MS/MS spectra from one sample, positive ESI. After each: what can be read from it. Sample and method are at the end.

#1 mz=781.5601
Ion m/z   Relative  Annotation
373.274   1.00      C24H37O3+
355.264   0.81      C24H35O2+
309.259   0.68      C23H33+
391.284   0.31      C24H39O4+
374.277   0.23
337.253   0.22      C24H33O+
356.267   0.21
310.261   0.15
392.287   0.07
338.256   0.05
Call: The ion is C48H77O8+. Class: Steroids and steroid derivatives. Estimated probability 1.00. Retention time: 177 s.

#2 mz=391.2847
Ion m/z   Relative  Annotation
145.102   1.00      C11H13+
147.117   0.93      C11H15+
309.258   0.91      C23H33+ loss of CH6O4
355.263   0.61      C24H35O2+ loss of 2 H2O
199.149   0.56      C15H19+
213.164   0.51      C16H21+
159.118   0.50      C12H15+
325.253   0.44
161.133   0.38      C12H17+
107.085   0.35      C8H11+
Call: Tentative: 12-Ketolithocholic acid (C24H38O4, [M+H]+), OC1CCC2(C)C(CCC3C2CC(=O)C2(C)C(C(C)CCC(=O)O)CCC32)C1, or a close isomer. Class: Steroids and steroid derivatives. Retention time: 182 s.

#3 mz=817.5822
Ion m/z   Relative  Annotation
373.275   1.00      C24H37O3+
355.264   0.53      C24H35O2+
374.278   0.22
356.267   0.12
Call: The ion is C48H81O10+. Class: Steroids and steroid derivatives. Estimated probability 1.00. Retention time: 158 s.

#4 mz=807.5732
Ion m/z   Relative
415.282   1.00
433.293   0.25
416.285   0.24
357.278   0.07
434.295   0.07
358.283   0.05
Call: The ion is C48H80NaO8+. Class: Steroids and steroid derivatives. Estimated probability 0.97. Retention time: 192 s.

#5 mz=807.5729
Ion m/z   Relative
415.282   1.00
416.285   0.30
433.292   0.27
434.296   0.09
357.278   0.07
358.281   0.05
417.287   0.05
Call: The ion is C48H80NaO8+. Class: Steroids and steroid derivatives. Estimated probability 1.00. Retention time: 190 s.

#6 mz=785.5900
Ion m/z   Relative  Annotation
357.279   1.00      C24H37O2+
358.282   0.27
355.262   0.18      C24H35O2+
339.268   0.16      C24H35O+
373.273   0.15      C24H37O3+
375.289   0.07      C24H39O3+
356.266   0.06
391.283   0.06      C24H39O4+
340.272   0.06
374.277   0.05
Call: The ion is C48H81O8+. Class: Steroids and steroid derivatives. Estimated probability 1.00. Retention time: 174 s.
Structure candidates for C24H40O4 [2M+H]+, most likely first: Deoxycholic acid, CC(CCC(=O)O)C1CCC2C3CCC4CC(O)CCC4(C)C3CC(O)C12C (0.30) | ChenoDeoxyCholic acid, CC(CCC(=O)O)C1CCC2C3C(O)CC4CC(O)CCC4(C)C3CCC12C (0.13) | Hyodeoxycholic acid, CC(CCC(=O)O)C1CCC2C3CC(O)C4CC(O)CCC4(C)C3CCC12C (0.05) | CC(CCC(=O)O)C1CCC2C3CCC4CC(O)CCC4(C)C3C(O)CC12C (0.04) | 1beta,3alpha-Dihydroxy-5beta-cholan-24-oic Acid, CC(CCC(=O)O)C1CCC2C3CCC4CC(O)CC(O)C4(C)C3CCC12C (0.03) | other (0.45)

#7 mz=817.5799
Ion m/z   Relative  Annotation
373.274   1.00      C24H37O3+
355.264   0.51      C24H35O2+
374.277   0.22
356.266   0.13
247.170   0.04      C16H23O2+
Call: The ion is C48H81O10+. Class: Steroids and steroid derivatives. Estimated probability 1.00. Retention time: 159 s.

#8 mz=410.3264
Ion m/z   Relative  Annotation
357.278   1.00      C24H37O2+ loss of 2 H2O + NH3
161.133   0.61      C12H17+
149.133   0.55      C11H17+
175.149   0.45      C13H19+
135.117   0.44      C10H15+
133.102   0.37      C10H13+
121.101   0.34      C9H13+
147.117   0.33      C11H15+
195.140   0.30      C12H19O2+
95.086    0.27      C7H11+
Call: The ion is C24H44NO4+. Class: Steroids and steroid derivatives. Estimated probability 1.00. Retention time: 186 s.

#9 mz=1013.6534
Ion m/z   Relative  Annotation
518.321   1.00
459.248   0.34
104.107   0.31      C5H14NO+
519.324   0.27
1013.651  0.13
460.252   0.07
520.331   0.05
Call: The ion is C48H100N2NaO14P2+. Class: Glycerophospholipids. Estimated probability 0.99. Retention time: 214 s.

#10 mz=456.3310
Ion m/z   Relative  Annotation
456.331   1.00      C25H46NO6+ precursor
277.216   0.51      C18H29O2+
85.029    0.29      C4H5O2+
135.117   0.24      C10H15+
144.103   0.22      C7H14NO2+
121.103   0.20      C9H13+
119.086   0.18      C9H11+
278.217   0.14
147.119   0.14
379.247   0.14      C22H35O5+ loss of C3H11NO
Call: Lipid: CAR 18:2;O2 (C25H45NO6, [M+H]+). The places of the oxygens and of any double bond are not determined. Retention time: 169 s.

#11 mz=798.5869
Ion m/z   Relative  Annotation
391.285   1.00      C24H39O4+
373.275   0.88      C24H37O3+
355.264   0.34      C24H35O2+
392.288   0.22
374.278   0.18
309.258   0.18      C23H33+
356.267   0.09
413.267   0.09      C26H37O4+
337.253   0.07      C24H33O+
310.262   0.04
Call: The ion is C48H80NO8+. Another ion of the same compound would help confirm this. Estimated probability 0.92. Retention time: 176 s.

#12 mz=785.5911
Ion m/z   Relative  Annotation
357.279   1.00      C24H37O2+
358.280   0.30
161.132   0.13      C12H17+
355.262   0.11      C24H35O2+
373.273   0.09      C24H37O3+
175.148   0.07      C13H19+
193.121   0.07      C12H17O2+
247.169   0.06      C16H23O2+
133.101   0.06      C10H13+
149.134   0.06      C11H17+
Call: The ion is C48H81O8+. Class: Steroids and steroid derivatives. Estimated probability 1.00. Retention time: 166 s.
Structure candidates for C24H40O4 [2M+H]+, most likely first: Deoxycholic acid, CC(CCC(=O)O)C1CCC2C3CCC4CC(O)CCC4(C)C3CC(O)C12C (0.30) | ChenoDeoxyCholic acid, CC(CCC(=O)O)C1CCC2C3C(O)CC4CC(O)CCC4(C)C3CCC12C (0.13) | Hyodeoxycholic acid, CC(CCC(=O)O)C1CCC2C3CC(O)C4CC(O)CCC4(C)C3CCC12C (0.05) | CC(CCC(=O)O)C1CCC2C3CCC4CC(O)CCC4(C)C3C(O)CC12C (0.04) | 1beta,3alpha-Dihydroxy-5beta-cholan-24-oic Acid, CC(CCC(=O)O)C1CCC2C3CCC4CC(O)CC(O)C4(C)C3CCC12C (0.03) | other (0.45)

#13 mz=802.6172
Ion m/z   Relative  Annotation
357.278   1.00      C24H37O2+
358.282   0.22
411.248   0.22
410.325   0.19      C24H44NO4+
415.282   0.14      C26H39O4+
373.272   0.10      C24H37O3+
413.265   0.09
355.264   0.08      C24H35O2+
339.267   0.08      C24H35O+
437.190   0.06
Call: The ion is C48H84NO8+. Another ion of the same compound would help confirm this. Estimated probability 0.98. Retention time: 189 s.

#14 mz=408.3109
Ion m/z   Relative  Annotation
309.258   1.00      C23H33+ loss of CH9NO4
355.262   0.64      C24H35O2+ loss of 2 H2O + NH3
145.102   0.45      C11H13+
337.253   0.25      C24H33O+ loss of H9NO3
199.149   0.20      C15H19+
310.262   0.19
373.273   0.18      C24H37O3+ loss of H2O + NH3
149.133   0.17      C11H17+
215.180   0.15      C16H23+
201.164   0.15      C15H21+
Call: Level 3: C24H38O4 | [M+NH4]+ | 12-Ketolithocholic acid or isomer | CC(CCC(=O)O)C1CCC2C3CCC4CC(O)CCC4(C)C3CC(=O)C12C. Compound class: Steroids and steroid derivatives. Retention time: 179 s.

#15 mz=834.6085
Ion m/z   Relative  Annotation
373.274   1.00      C24H37O3+
355.264   0.31      C24H35O2+
374.277   0.23
426.320   0.10
429.260   0.08
356.267   0.08
431.276   0.06
391.284   0.06      C24H39O4+
Call: The ion is C48H84NO10+. Class: Steroids and steroid derivatives. Estimated probability 0.97. Retention time: 158 s.

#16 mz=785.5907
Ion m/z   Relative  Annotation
357.278   1.00      C24H37O2+
358.281   0.30
161.133   0.12      C12H17+
135.117   0.10      C10H15+
275.202   0.09      C18H27O2+
355.262   0.08      C24H35O2+
247.171   0.08      C16H23O2+
373.271   0.08      C24H37O3+
221.155   0.08      C14H21O2+
339.266   0.07      C24H35O+
Call: The ion is C48H81O8+. Class: Steroids and steroid derivatives. Estimated probability 1.00. Retention time: 165 s.
Structure candidates for C24H40O4 [2M+H]+, most likely first: Hyodeoxycholic acid, CC(CCC(=O)O)C1CCC2C3CC(O)C4CC(O)CCC4(C)C3CCC12C (0.30) | ChenoDeoxyCholic acid, CC(CCC(=O)O)C1CCC2C3C(O)CC4CC(O)CCC4(C)C3CCC12C (0.12) | CC(CCC(=O)O)C1CCC2C3CCC4CC(O)CCC4(C)C3C(O)CC12C (0.04) | other (0.54)

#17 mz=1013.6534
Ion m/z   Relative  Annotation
518.320   1.00
519.324   0.55
459.248   0.36
184.075   0.33
496.341   0.18
460.249   0.16
104.107   0.13      C5H14NO+
1013.654  0.12      C48H100N2NaO14P2+ precursor
520.333   0.12
146.983   0.08
Call: The ion is C48H100N2NaO14P2+. Class: Glycerophospholipids. Estimated probability 0.99. Retention time: 210 s.

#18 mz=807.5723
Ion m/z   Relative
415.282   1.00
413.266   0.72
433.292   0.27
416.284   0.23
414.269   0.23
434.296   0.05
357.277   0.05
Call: The ion is C48H80NaO8+. Class: Steroids and steroid derivatives. Estimated probability 1.00. Retention time: 195 s.

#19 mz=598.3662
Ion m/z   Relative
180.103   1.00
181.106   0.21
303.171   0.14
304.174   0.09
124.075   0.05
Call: Unassigned. Retention time: 168 s.

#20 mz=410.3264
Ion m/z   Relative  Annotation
357.279   1.00      C24H37O2+ loss of 2 H2O + NH3
355.263   0.61
337.253   0.43
358.282   0.27
247.169   0.23
147.118   0.23      C11H15+
215.180   0.22      C16H23+
161.134   0.22      C12H17+
356.266   0.20
135.117   0.19      C10H15+
Call: [M+NH4]+ of C24H40O4: Deoxycholic acid, CC(CCC(=O)O)C1CCC2C3CCC4CC(O)CCC4(C)C3CC(O)C12C, or an isomer much like it. Class: Steroids and steroid derivatives. Estimated probability 0.90. Retention time: 194 s.
Structure candidates for C24H40O4 [M+NH4]+, most likely first: Deoxycholic acid, CC(CCC(=O)O)C1CCC2C3CCC4CC(O)CCC4(C)C3CC(O)C12C (0.15) | Hyodeoxycholic acid, CC(CCC(=O)O)C1CCC2C3CC(O)C4CC(O)CCC4(C)C3CCC12C (0.11) | ChenoDeoxyCholic acid, CC(CCC(=O)O)C1CCC2C3C(O)CC4CC(O)CCC4(C)C3CCC12C (0.07) | CC1CCC2(C)C(C1)CC(O)C1C3CCC(C(C)CCC(=O)O)C3C(O)CC12 (0.06) | CC(CCC(=O)O)C1CCC2C3CCC4CC(O)CCC4(C)C3C(O)CC12C (0.04) | other (0.57)

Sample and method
Species: Mus musculus
MS platform: impact
Genotype: ApoE knockout
Material: feces
Data set: ApoE-Knockout Mice Hypoxia Antibiotics
Repository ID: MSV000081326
